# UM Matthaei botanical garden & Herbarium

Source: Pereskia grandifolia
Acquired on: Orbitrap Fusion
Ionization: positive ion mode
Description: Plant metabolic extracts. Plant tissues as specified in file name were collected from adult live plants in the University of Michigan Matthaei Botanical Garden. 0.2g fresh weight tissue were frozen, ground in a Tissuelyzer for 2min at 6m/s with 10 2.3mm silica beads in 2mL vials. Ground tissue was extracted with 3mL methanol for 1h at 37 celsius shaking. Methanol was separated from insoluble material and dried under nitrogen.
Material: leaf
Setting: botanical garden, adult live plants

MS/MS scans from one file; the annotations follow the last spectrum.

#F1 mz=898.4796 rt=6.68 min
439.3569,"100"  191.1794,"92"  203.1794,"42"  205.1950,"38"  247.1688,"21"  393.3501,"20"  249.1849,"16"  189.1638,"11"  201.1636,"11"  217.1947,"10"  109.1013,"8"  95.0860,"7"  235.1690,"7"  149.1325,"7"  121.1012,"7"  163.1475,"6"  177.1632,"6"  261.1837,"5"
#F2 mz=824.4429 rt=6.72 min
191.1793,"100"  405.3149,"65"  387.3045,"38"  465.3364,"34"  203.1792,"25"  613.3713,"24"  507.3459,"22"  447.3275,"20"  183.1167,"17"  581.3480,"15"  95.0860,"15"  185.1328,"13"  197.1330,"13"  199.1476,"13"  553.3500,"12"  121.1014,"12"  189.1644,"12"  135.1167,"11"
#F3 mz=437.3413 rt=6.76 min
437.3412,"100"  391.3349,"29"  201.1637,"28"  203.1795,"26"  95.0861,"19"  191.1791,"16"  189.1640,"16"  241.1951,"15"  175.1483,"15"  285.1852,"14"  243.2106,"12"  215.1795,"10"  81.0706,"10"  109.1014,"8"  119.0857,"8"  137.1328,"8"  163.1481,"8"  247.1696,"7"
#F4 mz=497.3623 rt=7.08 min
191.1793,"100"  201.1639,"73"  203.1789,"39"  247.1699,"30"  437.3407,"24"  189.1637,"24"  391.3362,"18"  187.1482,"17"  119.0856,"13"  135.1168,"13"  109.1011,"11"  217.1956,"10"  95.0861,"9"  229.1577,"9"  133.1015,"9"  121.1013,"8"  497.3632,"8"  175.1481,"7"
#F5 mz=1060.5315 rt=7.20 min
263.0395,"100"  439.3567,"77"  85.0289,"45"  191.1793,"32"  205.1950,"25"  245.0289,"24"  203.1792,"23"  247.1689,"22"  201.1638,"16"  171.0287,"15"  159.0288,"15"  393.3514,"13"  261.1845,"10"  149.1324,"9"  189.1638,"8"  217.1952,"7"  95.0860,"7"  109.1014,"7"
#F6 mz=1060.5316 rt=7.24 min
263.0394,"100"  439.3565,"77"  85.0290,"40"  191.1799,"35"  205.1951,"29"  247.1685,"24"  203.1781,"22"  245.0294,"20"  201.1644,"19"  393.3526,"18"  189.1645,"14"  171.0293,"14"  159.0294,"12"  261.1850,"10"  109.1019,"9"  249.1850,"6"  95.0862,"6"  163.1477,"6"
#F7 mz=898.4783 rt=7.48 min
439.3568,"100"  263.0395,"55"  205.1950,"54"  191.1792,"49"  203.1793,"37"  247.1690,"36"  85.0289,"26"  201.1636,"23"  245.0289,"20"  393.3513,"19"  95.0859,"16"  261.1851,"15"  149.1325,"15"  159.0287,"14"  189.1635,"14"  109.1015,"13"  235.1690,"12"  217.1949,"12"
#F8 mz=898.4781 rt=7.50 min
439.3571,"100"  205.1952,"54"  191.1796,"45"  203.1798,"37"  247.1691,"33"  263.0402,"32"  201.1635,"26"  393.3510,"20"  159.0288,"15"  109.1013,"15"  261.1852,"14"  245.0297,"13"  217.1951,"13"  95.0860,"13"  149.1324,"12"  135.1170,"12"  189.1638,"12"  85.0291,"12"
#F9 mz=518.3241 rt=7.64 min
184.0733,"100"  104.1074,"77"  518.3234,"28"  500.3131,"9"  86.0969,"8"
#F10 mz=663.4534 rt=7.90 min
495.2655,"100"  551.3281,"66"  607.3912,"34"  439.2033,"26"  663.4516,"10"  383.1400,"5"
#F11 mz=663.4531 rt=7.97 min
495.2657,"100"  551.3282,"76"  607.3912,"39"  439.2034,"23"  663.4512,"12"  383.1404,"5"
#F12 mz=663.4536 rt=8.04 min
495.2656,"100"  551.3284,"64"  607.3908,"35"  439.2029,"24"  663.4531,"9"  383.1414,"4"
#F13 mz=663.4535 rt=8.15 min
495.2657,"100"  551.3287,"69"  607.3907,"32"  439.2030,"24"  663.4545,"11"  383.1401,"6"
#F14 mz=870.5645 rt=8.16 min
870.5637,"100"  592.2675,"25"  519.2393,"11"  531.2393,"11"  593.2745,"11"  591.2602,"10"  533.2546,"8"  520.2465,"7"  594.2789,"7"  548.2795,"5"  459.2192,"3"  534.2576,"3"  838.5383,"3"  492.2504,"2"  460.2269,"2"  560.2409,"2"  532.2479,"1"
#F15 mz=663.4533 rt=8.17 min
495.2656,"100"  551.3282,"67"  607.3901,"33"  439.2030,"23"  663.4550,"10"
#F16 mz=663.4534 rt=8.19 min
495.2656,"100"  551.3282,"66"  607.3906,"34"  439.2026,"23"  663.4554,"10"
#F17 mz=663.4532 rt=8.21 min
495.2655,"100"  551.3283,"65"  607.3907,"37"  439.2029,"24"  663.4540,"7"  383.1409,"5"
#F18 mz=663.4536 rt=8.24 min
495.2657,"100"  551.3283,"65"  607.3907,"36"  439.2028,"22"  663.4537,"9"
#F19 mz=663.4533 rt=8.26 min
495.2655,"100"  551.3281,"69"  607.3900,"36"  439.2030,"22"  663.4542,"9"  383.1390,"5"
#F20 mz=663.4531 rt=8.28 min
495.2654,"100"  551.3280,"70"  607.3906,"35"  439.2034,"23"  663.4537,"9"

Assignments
F1 (898.4796): Likely formula C45H68O17 ([M+NH4]+, ion C45H72NO17+). Likely class: Prenol lipids.
Fragment ions: 439.3569 = C30H47O2+; 249.1849 = C16H25O2+; 247.1688 = C16H23O2+; 235.1690 = C15H23O2+; 217.1947 = C16H25+; 205.1950 = C15H25+; 203.1794 = C15H23+; 201.1636 = C15H21+; 191.1794 = C14H23+; 189.1638 = C14H21+; 177.1632 = C13H21+; 163.1475 = C12H19+; 149.1325 = C11H17+; 121.1012 = C9H13+; 109.1013 = C8H13+; 95.0860 = C7H11+
F2 (824.4429): Likely formula C42H62O15 ([M+NH4]+, ion C42H66NO15+).
Fragment ions: 581.3480 = C35H49O7+; 507.3459 = C33H47O4+; 465.3364 = C31H45O3+; 405.3149 = C29H41O+; 387.3045 = C29H39+; 203.1792 = C15H23+; 199.1476 = C15H19+; 197.1330 = C15H17+; 191.1793 = C14H23+; 189.1644 = C14H21+; 185.1328 = C14H17+; 183.1167 = C14H15+; 135.1167 = C10H15+; 121.1014 = C9H13+; 95.0860 = C7H11+
F3 (437.3413): Ion formula C30H45O2+; adduct and structure open. Likely class: Prenol lipids.
Fragment ions: 437.3412 = C30H45O2+ (precursor); 391.3349 = C29H43+ (loss of CH2O2); 285.1852 = C19H25O2+; 247.1696 = C16H23O2+; 243.2106 = C18H27+; 241.1951 = C18H25+; 215.1795 = C16H23+; 203.1795 = C15H23+; 201.1637 = C15H21+; 191.1791 = C14H23+; 189.1640 = C14H21+; 175.1483 = C13H19+; 163.1481 = C12H19+; 137.1328 = C10H17+; 119.0857 = C9H11+; 109.1014 = C8H13+; 95.0861 = C7H11+; 81.0706 = C6H9+
F4 (497.3623): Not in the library, but it fragments like Oleanolic acid 3-acetate (CC(=O)OC1CCC2(C)C(CCC3(C)C2CC=C2C4CC(C)(C)CCC4(C(=O)O)CCC23C)C1(C)C) offset by -2.0157 = -H2. Likely C32H48O4, observed as [M+H]+. Probably two fewer hydrogens (one more ring or double bond); the site is not known. Treat the relationship as a lead only.
Fragment ions: 497.3632 = C32H49O4+ (precursor); 437.3407 = C30H45O2+ (loss of C2H4O2); 391.3362 = C29H43+; 247.1699 = C16H23O2+; 217.1956 = C16H25+; 203.1789 = C15H23+; 201.1639 = C15H21+; 191.1793 = C14H23+; 189.1637 = C14H21+; 187.1482 = C14H19+; 175.1481 = C13H19+; 135.1168 = C10H15+; 133.1015 = C10H13+; 121.1013 = C9H13+; 119.0856 = C9H11+; 109.1011 = C8H13+; 95.0861 = C7H11+
F5 (1060.5315): Likely formula C51H78O22 ([M+NH4]+, ion C51H82NO22+).
Fragment ions: 439.3567 = C30H47O2+; 393.3514 = C29H45+; 263.0395 = C9H11O9+; 261.1845 = C17H25O2+; 247.1689 = C16H23O2+; 245.0289 = C9H9O8+; 217.1952 = C16H25+; 205.1950 = C15H25+; 203.1792 = C15H23+; 201.1638 = C15H21+; 191.1793 = C14H23+; 189.1638 = C14H21+; 171.0287 = C7H7O5+; 159.0288 = C6H7O5+; 149.1324 = C11H17+; 109.1014 = C8H13+; 95.0860 = C7H11+; 85.0289 = C4H5O2+
F6 (1060.5316): Likely formula C51H78O22 ([M+NH4]+, ion C51H82NO22+). Likely class: Prenol lipids.
Fragment ions: 439.3565 = C30H47O2+; 393.3526 = C29H45+; 263.0394 = C9H11O9+; 261.1850 = C17H25O2+; 249.1850 = C16H25O2+; 247.1685 = C16H23O2+; 245.0294 = C9H9O8+; 205.1951 = C15H25+; 201.1644 = C15H21+; 191.1799 = C14H23+; 189.1645 = C14H21+; 171.0293 = C7H7O5+; 163.1477 = C12H19+; 159.0294 = C6H7O5+; 109.1019 = C8H13+; 95.0862 = C7H11+; 85.0290 = C4H5O2+
F7 (898.4783): Likely formula C45H68O17 ([M+NH4]+, ion C45H72NO17+). Likely class: Prenol lipids.
Fragment ions: 439.3568 = C30H47O2+; 393.3513 = C29H45+; 263.0395 = C9H11O9+; 261.1851 = C17H25O2+; 247.1690 = C16H23O2+; 245.0289 = C9H9O8+; 235.1690 = C15H23O2+; 217.1949 = C16H25+; 205.1950 = C15H25+; 203.1793 = C15H23+; 201.1636 = C15H21+; 191.1792 = C14H23+; 189.1635 = C14H21+; 159.0287 = C6H7O5+; 149.1325 = C11H17+; 109.1015 = C8H13+; 95.0859 = C7H11+; 85.0289 = C4H5O2+
F8 (898.4781): Likely formula C45H68O17 ([M+NH4]+, ion C45H72NO17+). Likely class: Prenol lipids.
Fragment ions: 439.3571 = C30H47O2+; 393.3510 = C29H45+; 263.0402 = C9H11O9+; 261.1852 = C17H25O2+; 247.1691 = C16H23O2+; 245.0297 = C9H9O8+; 217.1951 = C16H25+; 205.1952 = C15H25+; 203.1798 = C15H23+; 201.1635 = C15H21+; 191.1796 = C14H23+; 189.1638 = C14H21+; 159.0288 = C6H7O5+; 149.1324 = C11H17+; 135.1170 = C10H15+; 109.1013 = C8H13+; 95.0860 = C7H11+; 85.0291 = C4H5O2+
F9 (518.3241): lysophosphatidylcholine; LPC 18:3; C26H48NO7P; [M+H]+. The chain is known only by its carbons and double bonds.
Fragment ions: 518.3234 = C26H49NO7P+ (precursor); 500.3131 = C26H47NO6P+ (loss of H2O); 184.0733 = C5H15NO4P+; 104.1074 = C5H14NO+; 86.0969 = C5H12N+
F10 (663.4534): Neutral formula C42H63O4P ([M+H]+); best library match Tris(2,4-di-tert-butylphenyl)phosphate, SMILES CC(C)(C)c1ccc(OP(=O)(Oc2ccc(C(C)(C)C)cc2C(C)(C)C)Oc2ccc(C(C)(C)C)cc2C(C)(C)C)c(C(C)(C)C)c1. No standard was run, so an isomer is possible.
Fragment ions: 663.4516 = C42H64O4P+ (precursor); 607.3912 = C38H56O4P+ (loss of C4H8); 551.3281 = C34H48O4P+; 495.2655 = C30H40O4P+; 439.2033 = C26H32O4P+; 383.1400 = C22H24O4P+
F11 (663.4531): [M+H]+, C42H63O4P, c1c(C(C)(C)C)ccc(OP(=O)(Oc2ccc(C(C)(C)C)cc2C(C)(C)C)Oc2ccc(C(C)(C)C)cc2C(C)(C)C)c1C(C)(C)C, Tris(2,4-di-tert-butylphenyl)phosphate [level 2] No standard was run, so an isomer is possible. Belongs to Organic acids and derivatives / Organic phosphoric acids and derivatives.
Fragment ions: 663.4512 = C42H64O4P+ (precursor); 607.3912 = C38H56O4P+ (loss of C4H8); 551.3282 = C34H48O4P+; 495.2657 = C30H40O4P+; 439.2034 = C26H32O4P+; 383.1404 = C22H24O4P+
F12 (663.4536): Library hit: Tris(2,4-di-tert-butylphenyl)phosphate; C42H63O4P; [M+H]+; CC(C)(C)c1ccc(OP(=O)(Oc2ccc(C(C)(C)C)cc2C(C)(C)C)Oc2ccc(C(C)(C)C)cc2C(C)(C)C)c(C(C)(C)C)c1. Compound class: Organic phosphoric acids and derivatives.
Fragment ions: 663.4531 = C42H64O4P+ (precursor); 607.3908 = C38H56O4P+ (loss of C4H8); 551.3284 = C34H48O4P+; 495.2656 = C30H40O4P+; 439.2029 = C26H32O4P+; 383.1414 = C22H24O4P+
F13 (663.4535): Level 2: Tris(2,4-di-tert-butylphenyl)phosphate | C42H63O4P | [M+H]+ | CC(C)(C)c1ccc(OP(=O)(Oc2ccc(C(C)(C)C)cc2C(C)(C)C)Oc2ccc(C(C)(C)C)cc2C(C)(C)C)c(C(C)(C)C)c1. Belongs to Organic acids and derivatives / Organic phosphoric acids and derivatives.
Fragment ions: 663.4545 = C42H64O4P+ (precursor); 607.3907 = C38H56O4P+ (loss of C4H8); 551.3287 = C34H48O4P+; 495.2657 = C30H40O4P+; 439.2030 = C26H32O4P+; 383.1401 = C22H24O4P+
F14 (870.5645): No annotation.
F15 (663.4533): Neutral formula C42H63O4P ([M+H]+); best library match Tris(2,4-di-tert-butylphenyl)phosphate, SMILES CC(C)(C)c1ccc(OP(=O)(Oc2ccc(C(C)(C)C)cc2C(C)(C)C)Oc2ccc(C(C)(C)C)cc2C(C)(C)C)c(C(C)(C)C)c1.
Fragment ions: 663.4550 = C42H64O4P+ (precursor); 607.3901 = C38H56O4P+ (loss of C4H8); 551.3282 = C34H48O4P+; 495.2656 = C30H40O4P+; 439.2030 = C26H32O4P+
F16 (663.4534): Level 2: Tris(2,4-di-tert-butylphenyl)phosphate | C42H63O4P | [M+H]+ | CC(C)(C)c1ccc(OP(=O)(Oc2ccc(C(C)(C)C)cc2C(C)(C)C)Oc2ccc(C(C)(C)C)cc2C(C)(C)C)c(C(C)(C)C)c1.
Fragment ions: 663.4554 = C42H64O4P+ (precursor); 607.3906 = C38H56O4P+ (loss of C4H8); 551.3282 = C34H48O4P+; 495.2656 = C30H40O4P+; 439.2026 = C26H32O4P+
F17 (663.4532): C42H63O4P, seen as [M+H]+. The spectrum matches Tris(2,4-di-tert-butylphenyl)phosphate, CC(C)(C)c1ccc(OP(=O)(Oc2ccc(C(C)(C)C)cc2C(C)(C)C)Oc2ccc(C(C)(C)C)cc2C(C)(C)C)c(C(C)(C)C)c1 (MSI level 2).
Fragment ions: 663.4540 = C42H64O4P+ (precursor); 607.3907 = C38H56O4P+ (loss of C4H8); 551.3283 = C34H48O4P+; 495.2655 = C30H40O4P+; 439.2029 = C26H32O4P+; 383.1409 = C22H24O4P+
F18 (663.4536): Level 2: Tris(2,4-di-tert-butylphenyl)phosphate | C42H63O4P | [M+H]+ | CC(C)(C)c1ccc(OP(=O)(Oc2ccc(C(C)(C)C)cc2C(C)(C)C)Oc2ccc(C(C)(C)C)cc2C(C)(C)C)c(C(C)(C)C)c1.
Fragment ions: 663.4537 = C42H64O4P+ (precursor); 607.3907 = C38H56O4P+ (loss of C4H8); 551.3283 = C34H48O4P+; 495.2657 = C30H40O4P+; 439.2028 = C26H32O4P+
F19 (663.4533): [M+H]+ of Tris(2,4-di-tert-butylphenyl)phosphate (C42H63O4P); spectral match. CC(C)(C)c1ccc(OP(=O)(Oc2ccc(C(C)(C)C)cc2C(C)(C)C)Oc2ccc(C(C)(C)C)cc2C(C)(C)C)c(C(C)(C)C)c1.
Fragment ions: 663.4542 = C42H64O4P+ (precursor); 607.3900 = C38H56O4P+ (loss of C4H8); 551.3281 = C34H48O4P+; 495.2655 = C30H40O4P+; 439.2030 = C26H32O4P+
F20 (663.4531): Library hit: Tris(2,4-di-tert-butylphenyl)phosphate; C42H63O4P; [M+H]+; CC(C)(C)c1ccc(OP(=O)(Oc2ccc(C(C)(C)C)cc2C(C)(C)C)Oc2ccc(C(C)(C)C)cc2C(C)(C)C)c(C(C)(C)C)c1.
Fragment ions: 663.4537 = C42H64O4P+ (precursor); 607.3906 = C38H56O4P+ (loss of C4H8); 551.3280 = C34H48O4P+; 495.2654 = C30H40O4P+; 439.2034 = C26H32O4P+
